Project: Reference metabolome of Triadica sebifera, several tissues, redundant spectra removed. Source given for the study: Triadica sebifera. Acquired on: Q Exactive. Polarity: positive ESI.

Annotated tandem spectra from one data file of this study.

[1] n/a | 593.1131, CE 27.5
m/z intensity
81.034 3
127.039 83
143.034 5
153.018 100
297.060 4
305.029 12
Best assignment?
Composition C26H25O16+; not identified further. Likely class: Tannins.
Peaks: 305.029 C14H9O8+; 153.018 C7H5O4+; 143.034 C6H7O4+; 127.039 C6H7O3+

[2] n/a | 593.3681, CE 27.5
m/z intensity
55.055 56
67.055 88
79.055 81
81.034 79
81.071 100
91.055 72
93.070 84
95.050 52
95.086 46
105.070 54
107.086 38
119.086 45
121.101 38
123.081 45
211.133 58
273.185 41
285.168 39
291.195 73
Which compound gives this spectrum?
Composition C33H53O9+; not identified further.
Peaks: 291.195 C18H27O3+; 273.185 C18H25O2+; 211.133 C12H19O3+; 123.081 C8H11O+; 121.101 C9H13+; 119.086 C9H11+; 107.086 C8H11+; 105.070 C8H9+; 95.086 C7H11+; 95.050 C6H7O+; 93.070 C7H9+; 91.055 C7H7+; 81.071 C6H9+; 81.034 C5H5O+; 79.055 C6H7+; 67.055 C5H7+; 55.055 C4H7+

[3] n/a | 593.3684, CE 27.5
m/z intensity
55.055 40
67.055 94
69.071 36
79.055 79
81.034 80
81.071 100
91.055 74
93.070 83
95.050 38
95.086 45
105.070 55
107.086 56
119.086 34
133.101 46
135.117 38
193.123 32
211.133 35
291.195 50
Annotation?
Composition C33H53O9+; not identified further.
Peaks: 291.195 C18H27O3+; 211.133 C12H19O3+; 193.123 C12H17O2+; 135.117 C10H15+; 133.101 C10H13+; 119.086 C9H11+; 107.086 C8H11+; 105.070 C8H9+; 95.086 C7H11+; 95.050 C6H7O+; 93.070 C7H9+; 91.055 C7H7+; 81.071 C6H9+; 81.034 C5H5O+; 79.055 C6H7+; 69.071 C5H9+; 67.055 C5H7+; 55.055 C4H7+

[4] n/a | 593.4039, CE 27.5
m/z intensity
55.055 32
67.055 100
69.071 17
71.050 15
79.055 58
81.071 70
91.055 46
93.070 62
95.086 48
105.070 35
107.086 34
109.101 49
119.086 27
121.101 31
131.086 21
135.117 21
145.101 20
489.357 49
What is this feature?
Composition C34H57O8+; not identified further.
Peaks: 489.357 C30H49O5+; 145.101 C11H13+; 135.117 C10H15+; 131.086 C10H11+; 121.101 C9H13+; 119.086 C9H11+; 109.101 C8H13+; 107.086 C8H11+; 105.070 C8H9+; 95.086 C7H11+; 93.070 C7H9+; 91.055 C7H7+; 81.071 C6H9+; 79.055 C6H7+; 71.050 C4H7O+; 69.071 C5H9+; 67.055 C5H7+; 55.055 C4H7+

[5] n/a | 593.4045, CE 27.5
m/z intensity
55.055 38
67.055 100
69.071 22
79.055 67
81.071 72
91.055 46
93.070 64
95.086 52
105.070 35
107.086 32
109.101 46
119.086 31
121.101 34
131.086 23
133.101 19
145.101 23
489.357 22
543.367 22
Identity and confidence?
Composition C34H57O8+; not identified further.
Peaks: 543.367 C33H51O6+ (loss of CH6O2); 489.357 C30H49O5+; 145.101 C11H13+; 133.101 C10H13+; 131.086 C10H11+; 121.101 C9H13+; 119.086 C9H11+; 109.101 C8H13+; 107.086 C8H11+; 105.070 C8H9+; 95.086 C7H11+; 93.070 C7H9+; 91.055 C7H7+; 81.071 C6H9+; 79.055 C6H7+; 69.071 C5H9+; 67.055 C5H7+; 55.055 C4H7+

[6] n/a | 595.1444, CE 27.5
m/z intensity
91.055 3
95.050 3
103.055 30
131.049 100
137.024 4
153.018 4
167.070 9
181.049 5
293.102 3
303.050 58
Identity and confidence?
Composition C30H27O13+; not identified further. Likely class: Flavonoids.
Peaks: 303.050 C15H11O7+; 181.049 C9H9O4+; 167.070 C9H11O3+; 153.018 C7H5O4+; 131.049 C9H7O+; 103.055 C8H7+

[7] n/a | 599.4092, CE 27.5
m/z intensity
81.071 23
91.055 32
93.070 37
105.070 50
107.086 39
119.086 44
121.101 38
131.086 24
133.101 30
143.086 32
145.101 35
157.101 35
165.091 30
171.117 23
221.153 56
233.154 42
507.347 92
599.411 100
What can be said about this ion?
Composition C40H55O4+; not identified further. Likely class: Prenol lipids.
Peaks: 599.411 precursor; 507.347 C33H47O4+ (loss of C7H8); 233.154 C15H21O2+; 221.153 C14H21O2+; 171.117 C13H15+; 165.091 C10H13O2+; 157.101 C12H13+; 145.101 C11H13+; 143.086 C11H11+; 133.101 C10H13+; 131.086 C10H11+; 121.101 C9H13+; 119.086 C9H11+; 107.086 C8H11+; 105.070 C8H9+; 93.070 C7H9+; 91.055 C7H7+; 81.071 C6H9+

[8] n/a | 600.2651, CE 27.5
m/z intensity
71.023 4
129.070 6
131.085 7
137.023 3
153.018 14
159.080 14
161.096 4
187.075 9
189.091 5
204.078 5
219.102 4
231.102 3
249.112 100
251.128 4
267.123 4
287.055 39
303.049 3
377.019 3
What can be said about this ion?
Likely formula C28H38O13 ([M+NH4]+, ion C28H42NO13+). Likely class: Lignan glycosides.
Peaks: 287.055 C15H11O6+; 267.123 C14H19O5+; 249.112 C14H17O4+; 219.102 C13H15O3+; 189.091 C12H13O2+; 187.075 C12H11O2+; 159.080 C11H11O+; 153.018 C7H5O4+; 131.085 C10H11+; 129.070 C10H9+
Chance of each structure for C28H38O13 [M+NH4]+: Lyoniresinol 9'-glucoside, COc1cc(C2c3c(cc(OC)c(O)c3OC)CC(CO)C2COC2OC(CO)C(O)C(O)C2O)cc(OC)c1O (0.26); Lyoniresinol 9-glucoside, COc1cc(C2c3c(cc(OC)c(O)c3OC)CC(COC3OC(CO)C(O)C(O)C3O)C2CO)cc(OC)c1O (0.07); something else (0.67)

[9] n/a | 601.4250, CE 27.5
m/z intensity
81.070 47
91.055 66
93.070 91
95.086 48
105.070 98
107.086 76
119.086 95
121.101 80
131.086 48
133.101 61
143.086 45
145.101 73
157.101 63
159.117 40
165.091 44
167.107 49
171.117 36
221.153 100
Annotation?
Composition C40H57O4+; not identified further. Likely class: Prenol lipids.
Peaks: 221.153 C14H21O2+; 171.117 C13H15+; 167.107 C10H15O2+; 165.091 C10H13O2+; 159.117 C12H15+; 157.101 C12H13+; 145.101 C11H13+; 143.086 C11H11+; 133.101 C10H13+; 131.086 C10H11+; 121.101 C9H13+; 119.086 C9H11+; 107.086 C8H11+; 105.070 C8H9+; 95.086 C7H11+; 93.070 C7H9+; 91.055 C7H7+; 81.070 C6H9+

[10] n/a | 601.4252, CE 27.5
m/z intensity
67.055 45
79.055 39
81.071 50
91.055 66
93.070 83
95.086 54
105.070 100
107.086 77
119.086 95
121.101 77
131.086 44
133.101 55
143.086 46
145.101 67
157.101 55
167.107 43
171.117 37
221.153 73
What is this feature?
Composition C40H57O4+; not identified further.
Peaks: 221.153 C14H21O2+; 171.117 C13H15+; 167.107 C10H15O2+; 157.101 C12H13+; 145.101 C11H13+; 143.086 C11H11+; 133.101 C10H13+; 131.086 C10H11+; 121.101 C9H13+; 119.086 C9H11+; 107.086 C8H11+; 105.070 C8H9+; 95.086 C7H11+; 93.070 C7H9+; 91.055 C7H7+; 81.071 C6H9+; 79.055 C6H7+; 67.055 C5H7+

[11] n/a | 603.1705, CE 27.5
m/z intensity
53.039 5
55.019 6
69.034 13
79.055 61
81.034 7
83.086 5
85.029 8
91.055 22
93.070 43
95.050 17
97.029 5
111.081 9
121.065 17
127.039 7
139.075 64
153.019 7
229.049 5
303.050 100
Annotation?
Composition C29H31O14+; not identified further. Likely class: Flavonoids.
Peaks: 303.050 C15H11O7+; 229.049 C13H9O4+; 153.019 C7H5O4+; 139.075 C8H11O2+; 127.039 C6H7O3+; 121.065 C8H9O+; 111.081 C7H11O+; 97.029 C5H5O2+; 95.050 C6H7O+; 93.070 C7H9+; 91.055 C7H7+; 85.029 C4H5O2+; 83.086 C6H11+; 81.034 C5H5O+; 79.055 C6H7+; 69.034 C4H5O+; 55.019 C3H3O+; 53.039 C4H5+

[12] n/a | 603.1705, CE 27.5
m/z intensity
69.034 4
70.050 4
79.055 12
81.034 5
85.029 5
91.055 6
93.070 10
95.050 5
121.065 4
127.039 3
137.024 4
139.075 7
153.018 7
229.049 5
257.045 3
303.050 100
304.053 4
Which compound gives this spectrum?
Composition C29H31O14+; not identified further. Likely class: Flavonoids.
Peaks: 303.050 C15H11O7+; 229.049 C13H9O4+; 153.018 C7H5O4+; 139.075 C8H11O2+; 95.050 C6H7O+; 93.070 C7H9+; 91.055 C7H7+; 85.029 C4H5O2+; 81.034 C5H5O+; 79.055 C6H7+

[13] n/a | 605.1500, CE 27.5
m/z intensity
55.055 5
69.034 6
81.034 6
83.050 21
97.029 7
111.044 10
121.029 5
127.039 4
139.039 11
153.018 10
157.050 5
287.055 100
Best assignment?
Composition C28H29O15+; not identified further. Likely class: Flavonoids.
Peaks: 287.055 C15H11O6+; 157.050 C7H9O4+; 153.018 C7H5O4+; 139.039 C7H7O3+; 127.039 C6H7O3+; 121.029 C7H5O2+; 111.044 C6H7O2+; 97.029 C5H5O2+; 83.050 C5H7O+; 81.034 C5H5O+; 69.034 C4H5O+; 55.055 C4H7+

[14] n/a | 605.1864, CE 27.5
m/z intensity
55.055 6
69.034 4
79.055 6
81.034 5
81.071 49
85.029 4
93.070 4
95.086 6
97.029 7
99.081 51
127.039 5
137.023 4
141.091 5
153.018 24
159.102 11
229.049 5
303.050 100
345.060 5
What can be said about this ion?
Likely formula C29H32O14 ([M+H]+, ion C29H33O14+). Likely class: Flavonoids.
Peaks: 345.060 C17H13O8+; 303.050 C15H11O7+; 229.049 C13H9O4+; 159.102 C8H15O3+; 153.018 C7H5O4+; 141.091 C8H13O2+; 137.023 C7H5O3+; 127.039 C6H7O3+; 99.081 C6H11O+; 97.029 C5H5O2+; 95.086 C7H11+; 81.071 C6H9+; 81.034 C5H5O+; 79.055 C6H7+; 69.034 C4H5O+; 55.055 C4H7+

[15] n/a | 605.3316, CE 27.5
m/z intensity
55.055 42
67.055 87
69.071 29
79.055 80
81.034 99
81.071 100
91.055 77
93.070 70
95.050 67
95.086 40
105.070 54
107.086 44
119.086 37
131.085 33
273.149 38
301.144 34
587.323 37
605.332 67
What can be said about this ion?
Composition C33H49O10+; not identified further.
Peaks: 605.332 precursor; 587.323 C33H47O9+ (loss of H2O); 301.144 C18H21O4+; 273.149 C17H21O3+; 131.085 C10H11+; 119.086 C9H11+; 107.086 C8H11+; 105.070 C8H9+; 95.086 C7H11+; 95.050 C6H7O+; 93.070 C7H9+; 91.055 C7H7+; 81.071 C6H9+; 81.034 C5H5O+; 79.055 C6H7+; 69.071 C5H9+; 67.055 C5H7+; 55.055 C4H7+

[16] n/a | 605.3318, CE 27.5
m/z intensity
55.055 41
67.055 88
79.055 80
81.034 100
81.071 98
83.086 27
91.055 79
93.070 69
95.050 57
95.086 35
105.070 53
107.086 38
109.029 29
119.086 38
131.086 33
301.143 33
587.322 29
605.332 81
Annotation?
Composition C33H49O10+; not identified further.
Peaks: 605.332 precursor; 587.322 C33H47O9+ (loss of H2O); 301.143 C18H21O4+; 131.086 C10H11+; 119.086 C9H11+; 109.029 C6H5O2+; 107.086 C8H11+; 105.070 C8H9+; 95.086 C7H11+; 95.050 C6H7O+; 93.070 C7H9+; 91.055 C7H7+; 83.086 C6H11+; 81.071 C6H9+; 81.034 C5H5O+; 79.055 C6H7+; 67.055 C5H7+; 55.055 C4H7+

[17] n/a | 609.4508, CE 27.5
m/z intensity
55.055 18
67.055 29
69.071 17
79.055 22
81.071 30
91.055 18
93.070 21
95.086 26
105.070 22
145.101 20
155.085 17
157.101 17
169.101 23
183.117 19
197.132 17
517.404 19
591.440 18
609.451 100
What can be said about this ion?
Composition C39H61O5+; not identified further.
Peaks: 609.451 precursor; 591.440 C39H59O4+ (loss of H2O); 517.404 C36H53O2+ (loss of C3H8O3); 197.132 C15H17+; 183.117 C14H15+; 169.101 C13H13+; 157.101 C12H13+; 155.085 C12H11+; 145.101 C11H13+; 105.070 C8H9+; 95.086 C7H11+; 93.070 C7H9+; 91.055 C7H7+; 81.071 C6H9+; 79.055 C6H7+; 69.071 C5H9+; 67.055 C5H7+; 55.055 C4H7+

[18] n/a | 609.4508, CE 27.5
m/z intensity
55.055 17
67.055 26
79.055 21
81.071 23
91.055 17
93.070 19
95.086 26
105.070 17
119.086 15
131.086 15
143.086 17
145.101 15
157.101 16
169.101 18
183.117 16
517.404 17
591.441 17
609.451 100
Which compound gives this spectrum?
Composition C39H61O5+; not identified further.
Peaks: 609.451 precursor; 591.441 C39H59O4+ (loss of H2O); 517.404 C36H53O2+ (loss of C3H8O3); 183.117 C14H15+; 169.101 C13H13+; 157.101 C12H13+; 145.101 C11H13+; 143.086 C11H11+; 131.086 C10H11+; 119.086 C9H11+; 105.070 C8H9+; 95.086 C7H11+; 93.070 C7H9+; 91.055 C7H7+; 81.071 C6H9+; 79.055 C6H7+; 67.055 C5H7+; 55.055 C4H7+

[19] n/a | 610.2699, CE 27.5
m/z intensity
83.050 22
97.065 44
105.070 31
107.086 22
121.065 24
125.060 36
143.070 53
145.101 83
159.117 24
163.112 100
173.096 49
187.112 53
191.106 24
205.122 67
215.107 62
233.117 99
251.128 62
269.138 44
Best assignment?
Likely formula C26H40O15 ([M+NH4]+, ion C26H44NO15+).
Peaks: 269.138 C14H21O5+; 251.128 C14H19O4+; 233.117 C14H17O3+; 215.107 C14H15O2+; 205.122 C13H17O2+; 191.106 C12H15O2+; 187.112 C13H15O+; 173.096 C12H13O+; 163.112 C11H15O+; 159.117 C12H15+; 145.101 C11H13+; 143.070 C7H11O3+; 125.060 C7H9O2+; 121.065 C8H9O+; 107.086 C8H11+; 105.070 C8H9+; 97.065 C6H9O+; 83.050 C5H7O+

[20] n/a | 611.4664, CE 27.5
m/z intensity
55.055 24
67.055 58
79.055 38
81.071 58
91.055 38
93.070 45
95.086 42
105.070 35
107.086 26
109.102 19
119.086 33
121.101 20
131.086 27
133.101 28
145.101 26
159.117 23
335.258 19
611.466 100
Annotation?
Composition C39H63O5+; not identified further.
Peaks: 611.466 precursor; 335.258 C21H35O3+; 159.117 C12H15+; 145.101 C11H13+; 133.101 C10H13+; 131.086 C10H11+; 121.101 C9H13+; 119.086 C9H11+; 109.102 C8H13+; 107.086 C8H11+; 105.070 C8H9+; 95.086 C7H11+; 93.070 C7H9+; 91.055 C7H7+; 81.071 C6H9+; 79.055 C6H7+; 67.055 C5H7+; 55.055 C4H7+

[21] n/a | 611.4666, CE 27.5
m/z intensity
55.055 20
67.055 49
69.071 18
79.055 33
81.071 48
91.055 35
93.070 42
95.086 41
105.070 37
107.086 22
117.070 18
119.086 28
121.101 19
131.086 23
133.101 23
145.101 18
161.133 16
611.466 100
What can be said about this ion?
Composition C39H63O5+; not identified further.
Peaks: 611.466 precursor; 161.133 C12H17+; 145.101 C11H13+; 133.101 C10H13+; 131.086 C10H11+; 121.101 C9H13+; 119.086 C9H11+; 117.070 C9H9+; 107.086 C8H11+; 105.070 C8H9+; 95.086 C7H11+; 93.070 C7H9+; 91.055 C7H7+; 81.071 C6H9+; 79.055 C6H7+; 69.071 C5H9+; 67.055 C5H7+; 55.055 C4H7+

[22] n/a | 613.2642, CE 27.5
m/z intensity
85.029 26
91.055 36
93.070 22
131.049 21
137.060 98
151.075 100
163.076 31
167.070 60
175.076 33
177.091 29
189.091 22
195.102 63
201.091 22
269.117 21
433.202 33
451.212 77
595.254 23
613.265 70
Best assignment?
Composition C33H41O11+; not identified further.
Peaks: 613.265 precursor; 595.254 C33H39O10+ (loss of H2O); 451.212 C27H31O6+; 433.202 C27H29O5+; 269.117 C17H17O3+; 201.091 C13H13O2+; 195.102 C11H15O3+; 189.091 C12H13O2+; 177.091 C11H13O2+; 175.076 C11H11O2+; 167.070 C9H11O3+; 163.076 C10H11O2+; 151.075 C9H11O2+; 137.060 C8H9O2+; 131.049 C9H7O+; 93.070 C7H9+; 91.055 C7H7+; 85.029 C4H5O2+

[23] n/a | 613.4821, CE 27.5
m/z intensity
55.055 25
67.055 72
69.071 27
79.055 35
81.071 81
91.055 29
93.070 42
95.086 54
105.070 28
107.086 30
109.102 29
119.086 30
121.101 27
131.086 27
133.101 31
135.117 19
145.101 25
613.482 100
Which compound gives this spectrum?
Likely formula C39H64O5 ([M+H]+, ion C39H65O5+). Likely class: Glycerolipids.
Peaks: 613.482 precursor; 145.101 C11H13+; 135.117 C10H15+; 133.101 C10H13+; 131.086 C10H11+; 121.101 C9H13+; 119.086 C9H11+; 109.102 C8H13+; 107.086 C8H11+; 105.070 C8H9+; 95.086 C7H11+; 93.070 C7H9+; 91.055 C7H7+; 81.071 C6H9+; 79.055 C6H7+; 69.071 C5H9+; 67.055 C5H7+; 55.055 C4H7+

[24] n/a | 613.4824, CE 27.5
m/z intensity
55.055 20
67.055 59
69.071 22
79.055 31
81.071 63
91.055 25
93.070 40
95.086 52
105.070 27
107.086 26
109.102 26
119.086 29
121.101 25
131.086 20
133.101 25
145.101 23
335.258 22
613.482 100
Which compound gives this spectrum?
Likely formula C39H64O5 ([M+H]+, ion C39H65O5+). Likely class: Glycerolipids.
Peaks: 613.482 precursor; 335.258 C21H35O3+; 145.101 C11H13+; 133.101 C10H13+; 131.086 C10H11+; 121.101 C9H13+; 119.086 C9H11+; 109.102 C8H13+; 107.086 C8H11+; 105.070 C8H9+; 95.086 C7H11+; 93.070 C7H9+; 91.055 C7H7+; 81.071 C6H9+; 79.055 C6H7+; 69.071 C5H9+; 67.055 C5H7+; 55.055 C4H7+

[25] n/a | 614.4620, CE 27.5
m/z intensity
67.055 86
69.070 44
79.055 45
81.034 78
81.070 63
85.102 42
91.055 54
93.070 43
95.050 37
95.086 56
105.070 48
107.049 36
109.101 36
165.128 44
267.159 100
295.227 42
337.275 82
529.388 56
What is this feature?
Likely formula C34H60O8 ([M+NH4]+, ion C34H64NO8+).
Peaks: 529.388 C33H53O5+ (loss of CH11NO3); 337.275 C21H37O3+; 295.227 C18H31O3+; 267.159 C15H23O4+; 165.128 C11H17O+; 109.101 C8H13+; 107.049 C7H7O+; 105.070 C8H9+; 95.086 C7H11+; 95.050 C6H7O+; 93.070 C7H9+; 91.055 C7H7+; 85.102 C6H13+; 81.070 C6H9+; 81.034 C5H5O+; 79.055 C6H7+; 69.070 C5H9+; 67.055 C5H7+

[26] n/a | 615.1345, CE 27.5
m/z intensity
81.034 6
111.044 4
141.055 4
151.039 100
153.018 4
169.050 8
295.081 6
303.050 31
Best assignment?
Composition C29H27O15+; not identified further. Likely class: Flavonoids.
Peaks: 303.050 C15H11O7+; 295.081 C14H15O7+; 169.050 C8H9O4+; 151.039 C8H7O3+; 141.055 C7H9O3+; 81.034 C5H5O+

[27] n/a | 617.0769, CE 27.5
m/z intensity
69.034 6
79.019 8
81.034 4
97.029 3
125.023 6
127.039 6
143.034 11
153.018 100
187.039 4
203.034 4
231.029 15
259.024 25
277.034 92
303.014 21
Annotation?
Composition C27H21O17+; not identified further. Likely class: Tannins.
Peaks: 277.034 C13H9O7+; 259.024 C13H7O6+; 231.029 C12H7O5+; 153.018 C7H5O4+; 143.034 C6H7O4+; 127.039 C6H7O3+; 125.023 C6H5O3+; 81.034 C5H5O+; 79.019 C5H3O+; 69.034 C4H5O+

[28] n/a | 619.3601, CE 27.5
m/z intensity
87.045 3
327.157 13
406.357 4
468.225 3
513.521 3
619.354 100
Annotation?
No annotation.

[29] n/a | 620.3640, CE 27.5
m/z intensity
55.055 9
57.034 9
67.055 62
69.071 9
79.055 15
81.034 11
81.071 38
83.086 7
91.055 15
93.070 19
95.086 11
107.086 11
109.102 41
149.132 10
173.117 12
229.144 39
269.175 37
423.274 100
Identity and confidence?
Likely formula C30H50O12 ([M+NH4]+, ion C30H54NO12+).
Peaks: 423.274 C24H39O6+; 269.175 C15H25O4+; 229.144 C12H21O4+; 173.117 C9H17O3+; 149.132 C11H17+; 109.102 C8H13+; 107.086 C8H11+; 95.086 C7H11+; 93.070 C7H9+; 91.055 C7H7+; 83.086 C6H11+; 81.071 C6H9+; 81.034 C5H5O+; 79.055 C6H7+; 69.071 C5H9+; 67.055 C5H7+; 57.034 C3H5O+; 55.055 C4H7+
